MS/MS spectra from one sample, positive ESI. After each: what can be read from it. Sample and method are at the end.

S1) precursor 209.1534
strong (>30%): 93.0703 [C7H9+] 99.0444 [C5H7O2+] 105.0702 [C8H9+] 107.0858 [C8H11+] 109.0650 [C7H9O+] 119.0857 [C9H11+ loss of C4H10O2] 121.1012 [C9H13+ loss of C4H8O2] 123.0805 [C8H11O+ loss of C5H10O] 131.0855 [C10H11+ loss of C3H10O2] 133.1011 151.1116 [C10H15O+ loss of C3H6O] 173.1324 [C13H17+ loss of 2 H2O] 191.1428 [C13H19O+ loss of H2O] 209.1532 [precursor]
medium (5-30%): 81.0704 [C6H9+] 85.0653 [C5H9O+] 95.0495 [C6H7O+] 95.0859 [C7H11+] 99.0808 [C6H11O+] 109.1014 [C8H13+] 111.0806 [C7H11O+ loss of C6H10O] 121.0649 [C8H9O+ loss of C5H12O] 123.1169 [C9H15+ loss of C4H6O2] 125.0962 [C8H13O+ loss of C5H8O] 135.0804 [C9H11O+ loss of C4H10O] 140.0467 145.1010 [C11H13+ loss of C2H8O2] 147.1167 [C11H15+ loss of C2H6O2] 149.0597 149.0960 [C10H13O+ loss of C3H8O] 149.1323 [C11H17+ loss of C2H4O2] 152.1150 153.0908 [C9H13O2+ loss of C4H8] 167.1428 [C11H19O+ loss of C2H2O] 193.0840 193.1221 [C12H17O2+ loss of CH4]
Identity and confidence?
Ion formula C13H21O2+; adduct and structure open. tR 2.1 min.

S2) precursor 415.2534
strong (>30%): 89.0602 [C4H9O2+] 133.0859
medium (5-30%): 87.0445 [C4H7O2+] 177.1119
weak (<5%): 90.0634 134.0892 415.2531 [precursor]
Annotation?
C18H38O10, [M+H]+: Nonaethylene glycol or an isomer (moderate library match). OCCOCCOCCOCCOCCOCCOCCOCCOCCO. Belongs to Organic oxygen compounds > Organooxygen compounds. tR 2.1 min.

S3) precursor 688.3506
strong (>30%): 89.0602 [C4H9O2+] 124.9999 [C2H6O4P+] 133.0859 671.3244 [C26H56O17P+ loss of NH3]
medium (5-30%): 87.0446 [C4H7O2+] 169.0259 [C4H10O5P+] 177.1119 181.0492 [C9H9O4+] 213.0520 [C6H14O6P+] 257.0826 672.3278
weak (<5%): 90.0645 98.9856 107.0713 131.0710 [C6H11O3+] 134.0908 151.0408 301.1090 363.1475 407.1723 447.3547 627.3117 673.3425
What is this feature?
Best formula C26H55O17P as [M+NH4]+; not identified further. tR 2.2 min.

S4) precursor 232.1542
strong (>30%): 196.1331 [C11H18NO2+ loss of 2 H2O] 214.1436 [C11H20NO3+ loss of H2O]
medium (5-30%): 125.0961 [C8H13O+] 173.0596 197.1364 215.1471
weak (<5%): 83.0860 97.1015 [C7H13+] 107.0858 124.1122 [C8H14N+] 145.0647 161.0647 170.1174 183.0776 197.1170 205.0907 215.1276 232.1539 [precursor]
What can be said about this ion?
Ion formula C11H22NO4+; adduct and structure open. tR 2.2 min.

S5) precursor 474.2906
strong (>30%): 87.0445 [C4H7O2+] 89.0602 [C4H9O2+] 103.0393 [C4H7O3+] 133.0859 429.2322 [C18H37O11+ loss of C2H7N]
medium (5-30%): 131.0703 [C6H11O3+] 147.0651 [C6H11O4+] 175.0963 [C8H15O4+] 177.1120 191.0910 [C8H15O5+] 207.1226 [C9H19O5+] 235.1172 [C10H19O6+] 430.2364 474.2873 [precursor]
weak (<5%): 90.0636 103.0756 104.0425 107.0704 113.0600 121.0861 134.0891 163.0966 [C7H15O4+] 181.0493 [C9H9O4+] 181.0854 187.1078 221.1378 243.1348 279.1440 283.1759 327.2003 341.1788 383.2260 [C17H35O9+ loss of C3H9NO2] 411.2235 415.2530 447.3459 459.2824
Best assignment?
C20H44NO11+; most likely C20H40O11 as [M+NH4]+. No structure assigned. tR 2.2 min.
Ranked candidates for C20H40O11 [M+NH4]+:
CCOC(=O)COCCOCCOCCOCCOCCOCCOCCOCCO (in silico), p=19%
none of these, p=81%

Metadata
Source given for the study: drinking fountain
Acquired on: Q Exactive
Preparation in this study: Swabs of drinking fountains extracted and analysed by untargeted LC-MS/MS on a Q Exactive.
Setting: public drinking fountain
Material: drinking fountain swab
Dataset: Wide MS Course Human Habitat Group 5
